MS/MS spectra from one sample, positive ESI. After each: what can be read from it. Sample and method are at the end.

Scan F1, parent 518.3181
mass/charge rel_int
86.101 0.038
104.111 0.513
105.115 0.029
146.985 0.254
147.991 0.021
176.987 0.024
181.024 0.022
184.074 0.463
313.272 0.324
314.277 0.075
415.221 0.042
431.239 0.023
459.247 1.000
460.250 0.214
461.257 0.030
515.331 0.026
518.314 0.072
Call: Lipid LPC 16:0 (C24H50NO7P, [M+Na]+); chains and positions are not fixed. Elutes at 6.6 min.
Assigned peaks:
  146.985 C4H4O4P+
  313.272 C19H37O3+
  415.221 C19H37NaO6P+
  459.247 C21H41NaO7P+ loss of C3H9N

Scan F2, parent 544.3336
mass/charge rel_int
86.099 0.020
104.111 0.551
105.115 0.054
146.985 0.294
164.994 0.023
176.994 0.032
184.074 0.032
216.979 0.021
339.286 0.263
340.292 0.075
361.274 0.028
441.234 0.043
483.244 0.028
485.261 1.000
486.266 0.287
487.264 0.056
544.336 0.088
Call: C26H52NNaO7P+; most likely C26H52NO7P as [M+Na]+. No structure assigned. Class: Glycerophospholipids. Elutes at 6.7 min.
Assigned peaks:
  146.985 C4H4O4P+
  339.286 C19H40NaO3+
  485.261 C23H43NaO7P+ loss of C3H9N
  544.336 C26H52NNaO7P+ precursor

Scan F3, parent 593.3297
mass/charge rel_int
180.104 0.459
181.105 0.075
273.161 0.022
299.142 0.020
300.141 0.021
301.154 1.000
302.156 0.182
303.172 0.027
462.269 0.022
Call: Ion formula C33H45N4O6+; adduct and structure open. Elutes at 7.1 min.
Assigned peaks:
  180.104 C10H14NO2+

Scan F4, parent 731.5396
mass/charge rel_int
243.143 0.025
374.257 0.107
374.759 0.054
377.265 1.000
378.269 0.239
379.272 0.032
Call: Ion formula C42H76NaO8+; adduct and structure open. Elutes at 7.8 min.
Assigned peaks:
  377.265 C21H38NaO4+

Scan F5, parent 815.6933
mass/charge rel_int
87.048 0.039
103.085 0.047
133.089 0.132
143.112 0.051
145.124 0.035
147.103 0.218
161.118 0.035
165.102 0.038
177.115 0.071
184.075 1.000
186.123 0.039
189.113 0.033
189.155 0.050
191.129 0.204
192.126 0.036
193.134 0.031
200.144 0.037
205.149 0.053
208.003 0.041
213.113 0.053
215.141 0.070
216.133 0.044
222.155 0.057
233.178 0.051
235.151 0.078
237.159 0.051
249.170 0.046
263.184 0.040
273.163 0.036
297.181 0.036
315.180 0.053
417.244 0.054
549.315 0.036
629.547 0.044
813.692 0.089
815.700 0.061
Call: Fragments are those of a sphingomyelin. Mass fits SM 42:1;O2, C47H95N2O6P, as [M+H]+. Elutes at 9.4 min.
Assigned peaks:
  147.103 C7H15O3+
  237.159 C13H21N2O2+

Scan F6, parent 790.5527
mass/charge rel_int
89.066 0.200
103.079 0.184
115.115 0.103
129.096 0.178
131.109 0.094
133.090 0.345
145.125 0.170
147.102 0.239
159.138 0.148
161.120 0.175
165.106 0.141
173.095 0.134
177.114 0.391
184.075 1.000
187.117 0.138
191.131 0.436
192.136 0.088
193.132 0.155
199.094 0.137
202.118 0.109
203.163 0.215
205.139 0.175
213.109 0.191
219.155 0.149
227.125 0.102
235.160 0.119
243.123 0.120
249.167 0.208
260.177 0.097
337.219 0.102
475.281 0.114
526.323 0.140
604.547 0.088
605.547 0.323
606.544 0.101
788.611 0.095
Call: [M+H]+ of PS 36:1, C42H80NO10P (rule-based lipid annotation). Elutes at 9.4 min.
Assigned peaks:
  133.090 C9H11N+•
  147.102 C7H15O3+
  159.138 C9H19O2+
  161.120 C11H15N+•
  173.095 C12H13O+
  191.131 C12H17NO+•
  243.123 C12H19O5+
  337.219 C23H29O2+
  475.281 C24H44O7P+
  604.547 C35H75NO4P+
  606.544 C38H72NO4+

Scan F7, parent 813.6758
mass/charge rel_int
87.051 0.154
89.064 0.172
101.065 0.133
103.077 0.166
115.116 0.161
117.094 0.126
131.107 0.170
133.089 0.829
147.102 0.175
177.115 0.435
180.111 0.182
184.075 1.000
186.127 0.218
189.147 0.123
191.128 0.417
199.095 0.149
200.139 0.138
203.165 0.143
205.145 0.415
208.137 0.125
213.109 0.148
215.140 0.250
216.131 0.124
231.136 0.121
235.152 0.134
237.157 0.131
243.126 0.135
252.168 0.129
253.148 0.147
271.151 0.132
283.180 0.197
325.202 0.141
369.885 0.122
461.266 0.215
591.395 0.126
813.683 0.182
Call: Lipid: SM 42:2;O2 (C47H93N2O6P, [M+H]+). Sum composition; the individual chains are not resolved. Elutes at 9.7 min.
Assigned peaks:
  131.107 C7H15O2+
  147.102 C7H15O3+
  184.075 C12H10NO+
  186.127 C13H16N+
  203.165 C11H23O3+
  215.140 C10H19N2O3+
  813.683 C47H94N2O6P+ precursor

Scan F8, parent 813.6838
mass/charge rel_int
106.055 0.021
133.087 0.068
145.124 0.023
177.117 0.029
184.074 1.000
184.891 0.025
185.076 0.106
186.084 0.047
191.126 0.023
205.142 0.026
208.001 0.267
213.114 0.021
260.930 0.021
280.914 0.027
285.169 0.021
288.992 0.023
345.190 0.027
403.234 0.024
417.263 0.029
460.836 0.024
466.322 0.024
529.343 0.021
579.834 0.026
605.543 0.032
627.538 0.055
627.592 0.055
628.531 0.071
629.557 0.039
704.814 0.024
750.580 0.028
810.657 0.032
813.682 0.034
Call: SM 42:2;O2, C47H93N2O6P, [M+H]+; sphingomyelin by its class-specific fragments. Sum composition; the individual chains are not resolved. Elutes at 13.2 min.
Assigned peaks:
  184.074 C5H15NO4P+
  208.001 C5H7NO6P+
  813.682 C47H94N2O6P+ precursor

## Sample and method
Sample origin: Mus musculus
Mass spectrometer: maXis 4G
Run details: treatment: vehicle; time: time point 2; extract: methanol-water (7:3); material: feces
Title: Bile acids gavage experiment
